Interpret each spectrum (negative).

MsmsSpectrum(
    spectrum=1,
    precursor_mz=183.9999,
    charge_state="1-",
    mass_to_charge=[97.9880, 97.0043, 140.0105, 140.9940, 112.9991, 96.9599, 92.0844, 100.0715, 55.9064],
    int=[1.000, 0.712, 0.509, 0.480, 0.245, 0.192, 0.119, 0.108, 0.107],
    assignment=["C3NO3- (C2H2N2O2 lost)", "C3HN2O2- (C2HNO3 lost)", "C4H2N3O3- (CO2 lost)", "C4HN2O4- (HNCO lost)", "C3HN2O3- (C2HNO2 lost)", "", "", "", ""]
)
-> Ion C5H2N3O5-, likely [M-H]- of C5H3N3O5; structure open. Observed at 2.2 min. CE 40.
Candidates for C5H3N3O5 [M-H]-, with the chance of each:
- O=C=NC1(O)C(=O)NC(=O)NC1=O (in silico) (0.07)
- O=C1NC(=O)C2(N1)OC(=O)NC2=O (in silico) (0.03)
- other (0.90)

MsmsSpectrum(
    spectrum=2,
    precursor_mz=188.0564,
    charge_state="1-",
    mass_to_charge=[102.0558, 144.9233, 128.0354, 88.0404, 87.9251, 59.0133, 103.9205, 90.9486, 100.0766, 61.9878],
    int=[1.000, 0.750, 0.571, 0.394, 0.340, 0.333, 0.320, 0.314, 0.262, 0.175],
    assignment=["C4H8NO2- (C3H2O3 lost)", "", "C5H6NO3- (C2H4O2 lost)", "C3H6NO2-", "", "C2H3O2-", "", "", "C5H10NO- (C2O4 lost)", ""]
)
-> Composition C7H10NO5-; not identified further. Class: Carboxylic acids and derivatives. Observed at 2.2 min. CE 40.

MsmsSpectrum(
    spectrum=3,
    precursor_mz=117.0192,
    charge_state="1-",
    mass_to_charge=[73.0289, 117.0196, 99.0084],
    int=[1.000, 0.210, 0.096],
    assignment=["C3H5O2- (CO2 lost)", "C4H5O4- precursor", "C4H3O3- (H2O lost)"]
)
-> Composition C4H5O4-; not identified further. Observed at 2.3 min. CE 40.

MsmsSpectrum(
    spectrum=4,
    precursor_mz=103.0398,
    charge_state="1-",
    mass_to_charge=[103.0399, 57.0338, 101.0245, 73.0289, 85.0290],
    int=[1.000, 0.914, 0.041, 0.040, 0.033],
    assignment=["C4H7O3- precursor", "C3H5O- (CH2O2 lost)", "", "C3H5O2- (CH2O lost)", ""]
)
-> Composition C4H7O3-; not identified further. Observed at 2.3 min. CE 40.

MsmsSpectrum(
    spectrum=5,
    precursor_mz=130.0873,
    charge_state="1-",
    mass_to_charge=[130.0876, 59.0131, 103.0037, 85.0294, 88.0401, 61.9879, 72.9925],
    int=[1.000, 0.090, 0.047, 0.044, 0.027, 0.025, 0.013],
    assignment=["C6H12NO2- precursor", "C2H3O2- (C4H9N lost)", "", "C4H5O2- (C2H7N lost)", "C3H6NO2- (C3H6 lost)", "", ""]
)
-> Composition C6H12NO2-; not identified further. Observed at 2.5 min. CE 40.

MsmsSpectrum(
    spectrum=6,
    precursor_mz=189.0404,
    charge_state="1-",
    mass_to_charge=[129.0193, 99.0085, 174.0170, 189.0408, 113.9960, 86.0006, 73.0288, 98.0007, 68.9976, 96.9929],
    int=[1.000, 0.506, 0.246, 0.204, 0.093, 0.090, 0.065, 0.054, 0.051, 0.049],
    assignment=["C5H5O4- (C2H4O2 lost)", "C4H3O3- (C3H6O3 lost)", "C6H6O6-•", "C7H9O6- precursor", "", "", "C3H5O2-", "", "C3HO2-", "C4HO3- (C3H8O3 lost)"]
)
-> Composition C7H9O6-; not identified further. Observed at 2.5 min. CE 40.

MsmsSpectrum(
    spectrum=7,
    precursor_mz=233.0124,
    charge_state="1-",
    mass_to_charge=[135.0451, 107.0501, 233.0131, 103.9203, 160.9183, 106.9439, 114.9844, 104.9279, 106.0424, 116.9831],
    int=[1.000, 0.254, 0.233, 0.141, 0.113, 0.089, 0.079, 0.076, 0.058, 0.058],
    assignment=["C8H7O2- (H2O4S lost)", "C7H7O-", "C8H9O6S- precursor", "", "", "", "", "", "", "C3HO5-"]
)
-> Ion C8H9O6S-, likely [M-H]- of C8H10O6S; structure open. Observed at 2.6 min. CE 40.
Candidates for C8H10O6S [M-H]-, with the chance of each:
- O=S(=O)(O)Oc1ccc(C(O)CO)cc1 (in silico) (0.19)
- other (0.81)

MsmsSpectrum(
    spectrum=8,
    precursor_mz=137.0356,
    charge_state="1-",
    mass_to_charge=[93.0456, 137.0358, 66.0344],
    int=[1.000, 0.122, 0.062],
    assignment=["C5H5N2- (CO2 lost)", "C6H5N2O2- precursor", "C4H4N- (C2HNO2 lost)"]
)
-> Ion C6H5N2O2-, likely [M-H]- of C6H6N2O2; structure open. Observed at 2.9 min. CE 40.
Candidates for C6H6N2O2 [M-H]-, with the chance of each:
- Urocanic acid, O=C(O)C=Cc1cnc[nH]1 (0.24)
- 2-aminonicotinic acid, Nc1ncccc1C(=O)O (0.06)
- 2-(2H-pyrimidin-5-ylidene)acetic acid, O=C(O)C=C1C=NCN=C1 (0.05)
- 1H-1,4-diazepine-2-carboxylic acid, O=C(O)C1=CN=CC=CN1 (0.04)
- other (0.61)

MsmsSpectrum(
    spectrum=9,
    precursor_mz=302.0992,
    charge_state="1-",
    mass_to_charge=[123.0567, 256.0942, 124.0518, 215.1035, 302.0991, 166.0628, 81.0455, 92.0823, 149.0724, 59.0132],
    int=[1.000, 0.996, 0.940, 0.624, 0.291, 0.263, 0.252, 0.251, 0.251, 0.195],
    assignment=["C6H7N2O-", "C10H14N3O5- (CH2O2 lost)", "C5H6N3O-", "C9H15N2O4- (C2HNO3 lost)", "C11H16N3O7- precursor", "C7H8N3O2-", "C4H5N2-", "", "C8H9N2O-", "C2H3O2-"]
)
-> Composition C11H16N3O7-; not identified further. Class: Pyrimidine nucleosides. Observed at 2.9 min. CE 40.

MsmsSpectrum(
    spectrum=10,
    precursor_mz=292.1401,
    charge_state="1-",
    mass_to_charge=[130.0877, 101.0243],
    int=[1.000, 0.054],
    assignment=["C6H12NO2-", "C4H5O3-"]
)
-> Composition C12H22NO7-; not identified further. Observed at 3.0 min. CE 40.

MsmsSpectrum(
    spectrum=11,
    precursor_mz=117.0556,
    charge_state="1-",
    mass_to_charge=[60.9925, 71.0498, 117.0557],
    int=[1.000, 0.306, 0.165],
    assignment=["CHO3- (C4H8 lost)", "C4H7O- (CH2O2 lost)", "C5H9O3- precursor"]
)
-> Composition C5H9O3-; not identified further. Observed at 3.0 min. CE 40.

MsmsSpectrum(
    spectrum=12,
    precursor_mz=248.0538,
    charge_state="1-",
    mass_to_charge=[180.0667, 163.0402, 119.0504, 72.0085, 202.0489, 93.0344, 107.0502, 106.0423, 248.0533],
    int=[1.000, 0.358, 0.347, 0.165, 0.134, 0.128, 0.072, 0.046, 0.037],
    assignment=["C9H10NO3- (CHNaO2 lost)", "C9H7O3- (CH4NNaO2 lost)", "C8H7O-", "C2H2NO2-", "C9H9NNaO3- (CH2O2 lost)", "C6H5O-", "C7H7O-", "", "C10H11NNaO5- precursor"]
)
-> Composition C10H11NNaO5-; not identified further. This ion alone may not settle the call. Observed at 3.4 min. CE 40.

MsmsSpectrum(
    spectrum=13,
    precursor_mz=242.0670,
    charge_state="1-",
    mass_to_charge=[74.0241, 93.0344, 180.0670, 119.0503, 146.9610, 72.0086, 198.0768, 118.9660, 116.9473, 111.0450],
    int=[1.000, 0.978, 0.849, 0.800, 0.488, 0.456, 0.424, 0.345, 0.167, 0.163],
    assignment=["C2H4NO2-", "C6H5O-", "C9H10NO3- (CH2O3 lost)", "C8H7O-", "", "C2H2NO2-", "C9H12NO4- (CO2 lost)", "", "", "C6H7O2-"]
)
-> Composition C10H12NO6-; not identified further. Class: Carboxylic acids and derivatives. Observed at 3.4 min. CE 40.

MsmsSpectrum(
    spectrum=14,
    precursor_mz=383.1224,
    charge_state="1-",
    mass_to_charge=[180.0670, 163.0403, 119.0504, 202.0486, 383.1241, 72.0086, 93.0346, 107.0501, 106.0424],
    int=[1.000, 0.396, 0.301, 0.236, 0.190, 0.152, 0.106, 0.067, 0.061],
    assignment=["C9H10NO3-", "C9H7O3- (*C(Cc1ccc(O)cc1)C(=O)O)", "C8H7O-", "C9H9NNaO3-", "C18H20N2NaO6- precursor", "C2H2NO2-", "C6H5O- (*c1ccc(O)cc1)", "", ""]
)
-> [2M+Na-2H]-, C9H11NO3, C(N)(Cc1ccc(O)cc1)C(=O)O, Tyrosine [level 2]. Observed at 3.4 min. CE 40.

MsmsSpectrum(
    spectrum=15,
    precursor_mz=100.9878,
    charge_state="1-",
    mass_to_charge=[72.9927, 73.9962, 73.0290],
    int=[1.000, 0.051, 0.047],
    assignment=["C2HO3- (CO lost)", "", ""]
)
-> Ion C3HO4-, likely [M-H]- of C3H2O4; structure open. Observed at 3.5 min. CE 40.
Candidates, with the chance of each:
- 4-hydroxyoxetane-2,3-dione, O=C1OC(O)C1=O as [M-H]- (0.13)
- 2,3-Dioxopropanoic acid, O=CC(=O)C(=O)O as [M-H]- (0.09)
- 2,5,6-trioxatricyclo[2.1.1.01,4]hexan-3-ol, OC1OC23OC12O3 as [M-H]- (0.06)
- formyl 2-oxoacetate, O=COC(=O)C=O as [M-H]- (0.04)
- Tartronic acid, O=C(O)C(O)C(=O)O as [M-H-H2O]- (0.03)
- other (0.65)

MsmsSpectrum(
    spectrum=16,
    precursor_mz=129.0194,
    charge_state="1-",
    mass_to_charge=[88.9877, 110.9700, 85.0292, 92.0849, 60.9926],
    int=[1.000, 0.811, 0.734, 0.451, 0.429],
    assignment=["C2HO4- (C3H4 lost)", "", "C4H5O2- (CO2 lost)", "", "CHO3- (C4H4O lost)"]
)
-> Composition C5H5O4-; not identified further. Observed at 3.6 min. CE 40.

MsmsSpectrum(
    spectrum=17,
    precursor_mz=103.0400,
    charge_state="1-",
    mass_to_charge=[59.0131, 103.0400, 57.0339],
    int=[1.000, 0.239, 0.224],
    assignment=["C2H3O2- (C2H4O lost)", "C4H7O3- precursor", "C3H5O- (CH2O2 lost)"]
)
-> Composition C4H7O3-; not identified further. Observed at 3.6 min. CE 40.

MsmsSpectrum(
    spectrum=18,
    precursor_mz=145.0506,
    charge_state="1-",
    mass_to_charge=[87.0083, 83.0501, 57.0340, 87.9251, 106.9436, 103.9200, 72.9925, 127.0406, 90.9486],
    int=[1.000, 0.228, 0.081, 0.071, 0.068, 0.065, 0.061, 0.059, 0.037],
    assignment=["C3H3O3- (C3H6O lost)", "C5H7O- (CH2O3 lost)", "C3H5O- (C3H4O3 lost)", "", "", "", "C2HO3- (C4H8O lost)", "C6H7O3- (H2O lost)", ""]
)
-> Composition C6H9O4-; not identified further. Observed at 3.7 min. CE 40.

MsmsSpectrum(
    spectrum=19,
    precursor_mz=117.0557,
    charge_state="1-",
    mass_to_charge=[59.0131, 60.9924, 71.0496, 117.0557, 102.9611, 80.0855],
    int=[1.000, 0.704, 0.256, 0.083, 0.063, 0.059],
    assignment=["C2H3O2- (C3H6O lost)", "CHO3- (C4H8 lost)", "C4H7O- (CH2O2 lost)", "C5H9O3- precursor", "", ""]
)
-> Composition C5H9O3-; not identified further. Observed at 4.0 min. CE 40.

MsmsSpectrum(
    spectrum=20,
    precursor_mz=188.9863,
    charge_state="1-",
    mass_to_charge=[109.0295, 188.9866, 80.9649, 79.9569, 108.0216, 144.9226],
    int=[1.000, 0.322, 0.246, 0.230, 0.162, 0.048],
    assignment=["C6H5O2- (SO3 lost)", "C6H5O5S- precursor", "HO3S-", "", "C6H4O2-•", ""]
)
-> Ion C6H5O5S-, likely [M-H]- of C6H6O5S; structure open. Observed at 4.1 min. CE 40.
Candidates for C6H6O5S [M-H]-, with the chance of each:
- Pyrocatechol sulfate, O=S(=O)(O)Oc1ccccc1O (0.29)
- Quinol sulfate, O=S(=O)(O)Oc1ccc(O)cc1 (0.05)
- other (0.66)

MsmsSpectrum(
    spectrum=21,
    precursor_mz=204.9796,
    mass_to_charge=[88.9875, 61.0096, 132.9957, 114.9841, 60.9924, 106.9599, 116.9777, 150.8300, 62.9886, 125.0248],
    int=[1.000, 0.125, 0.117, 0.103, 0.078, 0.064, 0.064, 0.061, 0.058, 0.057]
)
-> Unknown. Observed at 4.1 min. CE 40.

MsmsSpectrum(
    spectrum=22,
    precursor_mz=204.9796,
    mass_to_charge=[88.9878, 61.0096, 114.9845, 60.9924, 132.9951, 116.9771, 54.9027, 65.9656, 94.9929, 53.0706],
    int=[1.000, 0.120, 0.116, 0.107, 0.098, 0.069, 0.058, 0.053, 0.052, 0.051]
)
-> No confident match or formula. Observed at 4.6 min. CE 40.

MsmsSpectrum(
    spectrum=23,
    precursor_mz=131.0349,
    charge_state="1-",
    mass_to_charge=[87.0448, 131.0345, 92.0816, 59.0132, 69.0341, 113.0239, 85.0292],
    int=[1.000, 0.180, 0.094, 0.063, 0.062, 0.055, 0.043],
    assignment=["C4H7O2- (CO2 lost)", "C5H7O4- precursor", "", "C2H3O2- (C3H4O2 lost)", "C4H5O- (CH2O3 lost)", "C5H5O3- (H2O lost)", "C4H5O2- (CH2O2 lost)"]
)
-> Composition C5H7O4-; not identified further. Observed at 4.7 min. CE 40.

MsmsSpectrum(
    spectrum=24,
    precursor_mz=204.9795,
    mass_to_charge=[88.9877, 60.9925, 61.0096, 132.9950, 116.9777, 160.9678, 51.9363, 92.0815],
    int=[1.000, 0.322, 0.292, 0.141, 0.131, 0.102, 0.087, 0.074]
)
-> No confident match or formula. Observed at 5.1 min. CE 40.

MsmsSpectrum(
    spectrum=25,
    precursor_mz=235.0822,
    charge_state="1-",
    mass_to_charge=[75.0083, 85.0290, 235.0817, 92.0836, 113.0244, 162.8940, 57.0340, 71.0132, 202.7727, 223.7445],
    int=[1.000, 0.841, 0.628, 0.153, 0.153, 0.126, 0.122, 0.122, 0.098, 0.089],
    assignment=["C2H3O3-", "C4H5O2-", "C9H15O7- precursor", "", "C5H5O3-", "", "C3H5O-", "C3H3O2-", "", ""]
)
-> Ion C9H15O7-, likely [M-H]- of C9H16O7; structure open. Class: Organooxygen compounds. Observed at 5.4 min. CE 40.

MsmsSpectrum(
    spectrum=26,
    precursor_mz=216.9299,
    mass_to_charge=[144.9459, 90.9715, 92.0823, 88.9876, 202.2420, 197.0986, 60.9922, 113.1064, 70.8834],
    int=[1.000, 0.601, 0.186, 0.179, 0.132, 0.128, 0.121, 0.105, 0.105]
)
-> Unassigned. Observed at 5.6 min. CE 40.

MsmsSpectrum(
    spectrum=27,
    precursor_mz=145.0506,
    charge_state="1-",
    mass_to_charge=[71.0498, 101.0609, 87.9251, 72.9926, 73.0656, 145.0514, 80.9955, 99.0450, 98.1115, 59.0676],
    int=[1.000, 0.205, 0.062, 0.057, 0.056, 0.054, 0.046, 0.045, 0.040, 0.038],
    assignment=["C4H7O- (C2H2O3 lost)", "C5H9O2- (CO2 lost)", "", "C2HO3- (C4H8O lost)", "C4H9O- (C2O3 lost)", "C6H9O4- precursor", "", "C5H7O2- (CH2O2 lost)", "", ""]
)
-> Composition C6H9O4-; not identified further. Observed at 5.6 min. CE 40.

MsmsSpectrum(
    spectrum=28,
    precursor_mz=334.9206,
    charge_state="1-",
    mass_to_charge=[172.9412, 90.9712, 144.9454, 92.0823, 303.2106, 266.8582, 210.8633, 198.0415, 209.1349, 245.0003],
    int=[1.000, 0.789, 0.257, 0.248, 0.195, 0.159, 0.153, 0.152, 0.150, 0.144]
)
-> No annotation. Observed at 5.9 min. CE 40.

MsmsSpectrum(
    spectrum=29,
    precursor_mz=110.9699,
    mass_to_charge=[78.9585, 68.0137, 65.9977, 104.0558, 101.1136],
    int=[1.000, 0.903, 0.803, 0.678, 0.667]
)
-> Unassigned. Observed at 5.9 min. CE 40.

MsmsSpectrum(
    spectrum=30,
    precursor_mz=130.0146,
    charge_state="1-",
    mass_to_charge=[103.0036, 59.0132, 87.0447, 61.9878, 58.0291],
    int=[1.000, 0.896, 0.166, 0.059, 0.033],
    assignment=["C3H3O4- (HCN lost)", "C2H3O2- (C2HNO2 lost)", "", "", ""]
)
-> Composition C4H4NO4-; not identified further. Observed at 6.0 min. CE 40.

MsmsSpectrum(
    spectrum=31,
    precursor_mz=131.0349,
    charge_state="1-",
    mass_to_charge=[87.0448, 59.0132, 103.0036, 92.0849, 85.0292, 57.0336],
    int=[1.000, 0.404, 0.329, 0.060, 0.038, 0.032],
    assignment=["C4H7O2- (CO2 lost)", "C2H3O2- (C3H4O2 lost)", "C3H3O4- (C2H4 lost)", "", "", ""]
)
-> Composition C5H7O4-; not identified further. Observed at 6.0 min. CE 40.

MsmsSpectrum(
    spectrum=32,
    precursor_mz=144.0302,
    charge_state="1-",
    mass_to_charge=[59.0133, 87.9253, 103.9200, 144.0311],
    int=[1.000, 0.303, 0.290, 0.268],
    assignment=["C2H3O2- (C3H3NO2 lost)", "", "", "C5H6NO4- precursor"]
)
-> Composition C5H6NO4-; not identified further. Observed at 6.1 min. CE 40.

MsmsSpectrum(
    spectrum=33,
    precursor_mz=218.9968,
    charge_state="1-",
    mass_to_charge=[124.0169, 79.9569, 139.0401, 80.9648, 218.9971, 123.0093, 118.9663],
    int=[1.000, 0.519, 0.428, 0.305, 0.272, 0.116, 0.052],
    assignment=["C6H4O3-•", "", "C7H7O3- (SO3 lost)", "HO3S-", "C7H7O6S- precursor", "", ""]
)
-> Composition C7H7O6S-; not identified further. Class: Organic sulfuric acids and derivatives. Observed at 6.3 min. CE 40.

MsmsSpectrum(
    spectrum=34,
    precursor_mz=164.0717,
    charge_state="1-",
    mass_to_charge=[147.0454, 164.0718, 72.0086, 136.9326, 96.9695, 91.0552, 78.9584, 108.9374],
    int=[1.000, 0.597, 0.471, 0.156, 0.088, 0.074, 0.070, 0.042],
    assignment=["C9H7O2- (NH3 lost)", "C9H10NO2- precursor", "C2H2NO2- (C7H8 lost)", "", "", "", "", ""]
)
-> [M-H]-, C9H11NO2, NC(Cc1ccccc1)C(=O)O, Phenylalanine [level 2]. Observed at 6.3 min. CE 40.

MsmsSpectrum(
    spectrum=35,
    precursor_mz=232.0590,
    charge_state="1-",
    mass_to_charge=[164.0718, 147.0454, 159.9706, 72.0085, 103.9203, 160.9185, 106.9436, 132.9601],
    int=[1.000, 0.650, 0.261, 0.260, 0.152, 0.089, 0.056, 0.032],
    assignment=["C9H10NO2- (CHNaO2 lost)", "C9H7O2- (*C(Cc1ccccc1)C(=O)O)", "", "C2H2NO2-", "", "", "", ""]
)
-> [M-H+HCOONa]- of C9H11NO2: Phenylalanine, NC(Cc1ccccc1)C(=O)O. Class: Carboxylic acids and derivatives. This ion alone may not settle the call. Observed at 6.3 min. CE 40.

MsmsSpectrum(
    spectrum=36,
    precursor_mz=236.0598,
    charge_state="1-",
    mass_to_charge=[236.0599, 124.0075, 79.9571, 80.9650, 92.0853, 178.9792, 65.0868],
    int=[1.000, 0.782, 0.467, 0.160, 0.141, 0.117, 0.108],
    assignment=["C8H14NO5S- precursor", "C2H6NO3S-", "", "HO3S-", "", "", ""]
)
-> Ion C8H14NO5S-, likely [M-H]- of C8H15NO5S; structure open. Observed at 6.3 min. CE 40.

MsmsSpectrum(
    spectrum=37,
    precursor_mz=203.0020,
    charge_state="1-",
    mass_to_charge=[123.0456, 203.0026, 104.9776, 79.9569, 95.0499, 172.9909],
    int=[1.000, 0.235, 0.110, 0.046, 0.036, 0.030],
    assignment=["C7H7O2- (SO3 lost)", "C7H7O5S- precursor", "", "", "", ""]
)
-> Ion C7H7O5S-, likely [M-H]- of C7H8O5S; structure open. Class: Organic sulfuric acids and derivatives. Observed at 6.3 min. CE 40.
Candidates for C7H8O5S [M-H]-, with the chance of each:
- [3-(hydroxymethyl)phenyl] hydrogen sulfate, O=S(=O)(O)Oc1cccc(CO)c1 (in silico) (0.07)
- O=S(=O)(O)Oc1ccccc1CO (in silico) (0.06)
- [4-(hydroxymethyl)phenyl] hydrogen sulfate, O=S(=O)(O)Oc1ccc(CO)cc1 (in silico) (0.03)
- other (0.84)

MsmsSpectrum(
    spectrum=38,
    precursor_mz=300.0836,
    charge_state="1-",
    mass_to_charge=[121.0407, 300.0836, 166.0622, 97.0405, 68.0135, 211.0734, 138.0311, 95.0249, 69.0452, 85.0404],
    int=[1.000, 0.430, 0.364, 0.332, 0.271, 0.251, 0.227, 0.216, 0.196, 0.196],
    assignment=["C6H5N2O-", "C11H14N3O7- precursor", "C7H8N3O2-", "C4H5N2O-", "C3H2NO-", "C9H11N2O4- (C2H3NO3 lost)", "C5H4N3O2-", "C4H3N2O-", "C3H5N2-", "C3H5N2O-"]
)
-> Composition C11H14N3O7-; not identified further. Observed at 6.4 min. CE 40.

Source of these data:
Organism or sample type: Canis lupus familiaris
Mass spectrometer: Thermo Q Exactive Orbitrap
Material: serum
Run details: chromatography: Reversed phase; ACE Excel 2 C18-PFP (100 x 2.1mm, 2um)
Study: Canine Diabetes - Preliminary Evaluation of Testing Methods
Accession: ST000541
